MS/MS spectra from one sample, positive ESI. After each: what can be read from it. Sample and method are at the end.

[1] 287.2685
m_z 226.2151 | rel 100 | ion C14H28NO+ (C2H7NO lost); m_z 227.2186 | rel 12; m_z 270.2415 | rel 9 | ion C16H32NO2+ (NH3 lost); m_z 271.2494 | rel 2; m_z 287.2682 | rel 64 | ion precursor
Assignment: Ion C16H35N2O2+, likely [M+H]+ of C16H34N2O2; structure open. RT = 271 s.
Structure candidates for C16H34N2O2 [M+H]+, most likely first: N-[2-(2-hydroxyethylamino)ethyl]dodecanamide, CCCCCCCCCCCC(=O)NCCNCCO, p=0.47; N-(2-aminoethyl)-N-(2-hydroxyethyl)dodecanamide, CCCCCCCCCCCC(=O)N(CCN)CCO, p=0.05; not listed, p=0.48

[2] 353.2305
m_z 121.1010 | rel 13 | ion C9H13+; m_z 139.1138 | rel 9; m_z 159.1168 | rel 27 | ion C12H15+; m_z 161.1319 | rel 9 | ion C12H17+; m_z 186.1463 | rel 7; m_z 187.1469 | rel 14 | ion C14H19+; m_z 201.1696 | rel 8; m_z 229.1570 | rel 7; m_z 233.1561 | rel 10 | ion C15H21O2+; m_z 243.2101 | rel 45 | ion C18H27+; m_z 244.2063 | rel 12; m_z 249.1816 | rel 10 | ion C16H25O2+; m_z 253.1952 | rel 9 | ion C19H25+; m_z 253.2897 | rel 10; m_z 261.2184 | rel 30 | ion C18H29O+ (C2H4O4 lost); m_z 262.2231 | rel 10; m_z 269.1793 | rel 8; m_z 271.2010 | rel 20; m_z 289.2148 | rel 43 | ion C19H29O2+ (CH2O2 + H2O lost); m_z 302.0025 | rel 8; m_z 307.2247 | rel 53 | ion C19H31O3+ (CH2O2 lost); m_z 308.2249 | rel 18; m_z 317.2056 | rel 10; m_z 335.2196 | rel 100 | ion C20H31O4+ (H2O lost); m_z 336.2044 | rel 9; m_z 336.2291 | rel 13; m_z 351.1836 | rel 11; m_z 353.2305 | rel 16 | ion precursor
Assignment: Ion C20H33O5+, likely [M+H]+ of C20H32O5; structure open. RT = 271 s

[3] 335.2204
m_z 97.1010 | rel 9 | ion C7H13+; m_z 147.1142 | rel 8; m_z 159.0891 | rel 8; m_z 173.0894 | rel 24; m_z 181.1357 | rel 6; m_z 185.1011 | rel 6; m_z 191.1066 | rel 6 | ion C12H15O2+; m_z 195.1112 | rel 6; m_z 208.1399 | rel 6; m_z 219.1015 | rel 44 | ion C13H15O3+; m_z 220.1028 | rel 8; m_z 230.1929 | rel 7; m_z 253.2038 | rel 16; m_z 255.2147 | rel 6; m_z 271.2061 | rel 55 | ion C19H27O+ (CH2O2 + H2O lost); m_z 272.2114 | rel 10; m_z 273.2188 | rel 20 | ion C19H29O+ (CH2O3 lost); m_z 283.1897 | rel 7 | ion C16H27O4+ (C4H4 lost); m_z 288.2010 | rel 7; m_z 289.2161 | rel 100 | ion C19H29O2+ (CH2O2 lost); m_z 289.2652 | rel 6; m_z 290.2130 | rel 28; m_z 291.2239 | rel 11; m_z 299.1953 | rel 9; m_z 301.2170 | rel 6; m_z 321.0954 | rel 8; m_z 323.0899 | rel 7; m_z 335.2211 | rel 38 | ion precursor
Assignment: The ion is C20H31O4+. RT = 282 s

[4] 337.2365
m_z 107.0852 | rel 7 | ion C8H11+; m_z 109.1034 | rel 14; m_z 119.0813 | rel 10; m_z 121.1004 | rel 9 | ion C9H13+; m_z 135.1217 | rel 7; m_z 159.1119 | rel 8; m_z 193.1229 | rel 20 | ion C12H17O2+; m_z 205.1226 | rel 9 | ion C13H17O2+; m_z 211.2056 | rel 8 | ion C14H27O+; m_z 215.0545 | rel 8; m_z 215.1390 | rel 8; m_z 221.1425 | rel 7; m_z 231.1341 | rel 8; m_z 239.2418 | rel 9; m_z 245.2192 | rel 8; m_z 255.2190 | rel 8; m_z 273.2203 | rel 26 | ion C19H29O+ (CH2O2 + H2O lost); m_z 274.2286 | rel 12; m_z 283.2020 | rel 9 | ion C20H27O+ (3 H2O lost); m_z 291.2327 | rel 22 | ion C19H31O2+ (CH2O2 lost); m_z 292.2324 | rel 14; m_z 301.2278 | rel 27; m_z 302.2193 | rel 16; m_z 317.2075 | rel 9; m_z 319.2248 | rel 100 | ion C20H31O3+ (H2O lost); m_z 320.2265 | rel 22; m_z 335.2139 | rel 26; m_z 337.2391 | rel 43 | ion precursor
Assignment: The ion is C20H33O4+. RT = 325 s

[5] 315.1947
m_z 131.0844 | rel 1 | ion C10H11+; m_z 145.0639 | rel 1 | ion C10H9O+; m_z 157.0654 | rel 1 | ion C11H9O+; m_z 159.1164 | rel 1 | ion C12H15+; m_z 171.0796 | rel 3 | ion C12H11O+; m_z 171.1162 | rel 1 | ion C13H15+; m_z 172.0848 | rel 1; m_z 173.0965 | rel 1 | ion C12H13O+; m_z 173.1304 | rel 1 | ion C13H17+; m_z 174.0977 | rel 1; m_z 185.1311 | rel 1 | ion C14H17+; m_z 187.1100 | rel 29 | ion C13H15O+; m_z 188.1136 | rel 5; m_z 199.1096 | rel 4 | ion C14H15O+; m_z 200.1125 | rel 1; m_z 209.1304 | rel 2 | ion C16H17+; m_z 211.1128 | rel 1; m_z 213.1263 | rel 3 | ion C15H17O+; m_z 214.1335 | rel 1; m_z 227.1425 | rel 3 | ion C16H19O+ (C4H8O2 lost); m_z 228.1454 | rel 1; m_z 251.1769 | rel 1 | ion C19H23+ (CH2O2 + H2O lost); m_z 269.1862 | rel 5; m_z 270.1953 | rel 1; m_z 315.1945 | rel 100 | ion precursor
Assignment: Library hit: 1,4a-dimethyl-9-oxo-7-propan-2-yl-3,4,10,10a-tetrahydro-2H-phenanthrene-1-carboxylic acid; C20H26O3; [M+H]+; CC(C)c1ccc2c(c1)C(=O)CC1C(C)(C(=O)O)CCCC21C. Belongs to Lipids and lipid-like molecules / Prenol lipids. RT = 341 s

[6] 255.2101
m_z 131.0847 | rel 3; m_z 159.1156 | rel 1; m_z 173.1319 | rel 100 | ion C13H17+ (C6H10 lost); m_z 174.1343 | rel 13; m_z 185.1311 | rel 18 | ion C14H17+ (C5H10 lost); m_z 186.1342 | rel 1; m_z 255.2090 | rel 21 | ion precursor
Assignment: The ion is C19H27+. RT = 392 s.
Structure candidates, most likely first: C=C1CCCC2(C)c3ccc(C(C)C)cc3CCC12 as [M+H]+, p=0.30; 18-Norabieta-8,11,13-trien-4-ol, CC(C)c1ccc2c(c1)CCC1C(C)(O)CCCC21C as [M+H-H2O]+, p=0.28; C=C1CCC(C)C2c3ccc(C(C)C)cc3CCC12 as [M+H]+, p=0.06; CC1=CCC2(C)c3ccc(C(C)C)cc3CCC2C1 as [M+H]+, p=0.05; not listed, p=0.31

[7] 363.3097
m_z 85.1010 | rel 5; m_z 89.0603 | rel 29; m_z 97.0997 | rel 2; m_z 99.1158 | rel 8; m_z 107.0697 | rel 7; m_z 113.1320 | rel 4; m_z 117.0903 | rel 1; m_z 130.0851 | rel 3; m_z 133.0592 | rel 2; m_z 133.0856 | rel 21; m_z 135.1026 | rel 2; m_z 151.0970 | rel 9 | ion C6H15O4+; m_z 152.0979 | rel 2; m_z 169.1964 | rel 4 | ion C12H25+; m_z 177.1130 | rel 12; m_z 178.1093 | rel 1; m_z 178.1318 | rel 2; m_z 195.1228 | rel 55 | ion C8H19O5+; m_z 196.1275 | rel 3; m_z 197.1247 | rel 2; m_z 213.2232 | rel 7 | ion C14H29O+; m_z 232.0675 | rel 1; m_z 257.2505 | rel 7; m_z 257.2898 | rel 2; m_z 301.2736 | rel 4 | ion C18H37O3+ (C2H6O2 lost); m_z 360.4017 | rel 1; m_z 361.1798 | rel 1; m_z 363.3091 | rel 100 | ion precursor
Assignment: Level 3: C20H42O5 | [M+H]+ | 3,6,9,12-Tetraoxatetracosan-1-ol or isomer | CCCCCCCCCCCCOCCOCCOCCOCCO Chain, branch and double-bond positions are not determined. RT = 404 s

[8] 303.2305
m_z 91.0539 | rel 5 | ion C7H7+; m_z 95.0887 | rel 9; m_z 107.0859 | rel 6 | ion C8H11+; m_z 119.0842 | rel 6 | ion C9H11+; m_z 121.1035 | rel 10; m_z 131.9275 | rel 5; m_z 133.1185 | rel 5; m_z 137.1312 | rel 5 | ion C10H17+; m_z 145.0975 | rel 4; m_z 147.1164 | rel 13 | ion C11H15+; m_z 149.1321 | rel 23 | ion C11H17+; m_z 159.1149 | rel 8 | ion C12H15+; m_z 161.1271 | rel 12; m_z 165.1648 | rel 6 | ion C12H21+; m_z 173.1328 | rel 10 | ion C13H17+; m_z 175.1468 | rel 4 | ion C13H19+; m_z 179.1103 | rel 6; m_z 187.1412 | rel 5; m_z 193.1205 | rel 4 | ion C12H17O2+; m_z 201.1643 | rel 5 | ion C15H21+; m_z 203.1394 | rel 5; m_z 212.2299 | rel 5; m_z 254.8822 | rel 4; m_z 257.2265 | rel 52 | ion C19H29+ (CH2O2 lost); m_z 258.2310 | rel 8; m_z 298.3472 | rel 5; m_z 301.2109 | rel 10; m_z 303.2307 | rel 100 | ion precursor
Assignment: The ion is C20H31O2+. Class: Prenol lipids. RT = 420 s

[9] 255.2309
m_z 81.0702 | rel 9 | ion C6H9+; m_z 83.0894 | rel 9; m_z 107.0873 | rel 11; m_z 109.1014 | rel 14 | ion C8H13+; m_z 111.0798 | rel 10 | ion C7H11O+; m_z 115.0756 | rel 11 | ion C6H11O2+; m_z 115.1111 | rel 8 | ion C7H15O+; m_z 121.1025 | rel 11 | ion C9H13+; m_z 125.0957 | rel 9 | ion C8H13O+; m_z 129.0920 | rel 11 | ion C7H13O2+; m_z 135.1164 | rel 16 | ion C10H15+; m_z 139.1113 | rel 25 | ion C9H15O+; m_z 143.1066 | rel 15 | ion C8H15O2+; m_z 149.1321 | rel 16; m_z 153.1260 | rel 11 | ion C10H17O+; m_z 157.1235 | rel 9 | ion C9H17O2+ (C7H14 lost); m_z 163.1474 | rel 18; m_z 167.1420 | rel 15 | ion C11H19O+ (C5H12O lost); m_z 171.1419 | rel 17; m_z 177.1636 | rel 15 | ion C13H21+ (C3H10O2 lost); m_z 181.1599 | rel 11 | ion C12H21O+ (C4H10O lost); m_z 185.1581 | rel 11; m_z 213.1838 | rel 9 | ion C13H25O2+ (C3H6 lost); m_z 219.2102 | rel 52 | ion C16H27+ (2 H2O lost); m_z 220.2121 | rel 22; m_z 237.2205 | rel 100 | ion C16H29O+ (H2O lost); m_z 238.2215 | rel 29; m_z 255.2322 | rel 66 | ion precursor
Assignment: The ion is C16H31O2+. RT = 434 s

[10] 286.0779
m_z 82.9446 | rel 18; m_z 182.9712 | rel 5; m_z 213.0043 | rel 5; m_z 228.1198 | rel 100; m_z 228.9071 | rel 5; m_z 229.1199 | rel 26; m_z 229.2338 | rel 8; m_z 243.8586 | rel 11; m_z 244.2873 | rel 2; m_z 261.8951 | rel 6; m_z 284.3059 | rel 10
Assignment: Unknown. RT = 536 s

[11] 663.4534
m_z 175.1661 | rel 5; m_z 228.1211 | rel 4; m_z 233.1745 | rel 4; m_z 251.0404 | rel 10; m_z 268.9715 | rel 4; m_z 288.0765 | rel 3; m_z 307.1111 | rel 8; m_z 311.2901 | rel 4; m_z 327.0757 | rel 27 | ion C18H16O4P+; m_z 328.0652 | rel 3; m_z 363.1713 | rel 4; m_z 383.1378 | rel 17 | ion C22H24O4P+; m_z 384.1437 | rel 15; m_z 439.1990 | rel 64 | ion C26H32O4P+; m_z 440.2029 | rel 11; m_z 441.2038 | rel 3; m_z 495.2045 | rel 6; m_z 495.2668 | rel 83 | ion C30H40O4P+; m_z 496.2636 | rel 28; m_z 497.2717 | rel 9; m_z 546.4159 | rel 3; m_z 551.3231 | rel 52; m_z 552.3290 | rel 22; m_z 553.3380 | rel 3 | ion C34H50O4P+; m_z 607.3845 | rel 33; m_z 608.3857 | rel 19; m_z 609.3945 | rel 7; m_z 663.4528 | rel 100 | ion precursor
Assignment: Level 2: Tris(2,4-di-tert-butylphenyl)phosphate | C42H63O4P | [M+H]+ | CC(C)(C)c1ccc(OP(=O)(Oc2ccc(C(C)(C)C)cc2C(C)(C)C)Oc2ccc(C(C)(C)C)cc2C(C)(C)C)c(C(C)(C)C)c1 No standard was run, so an isomer is possible. (Organic acids and derivatives > Organic phosphoric acids and derivatives). RT = 565 s

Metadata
Instrument: maXis
Preparation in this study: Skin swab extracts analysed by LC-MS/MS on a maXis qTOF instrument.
Run details: run type: pooled QC
Dataset: skin swabs
Tags: skin swabs, lesions
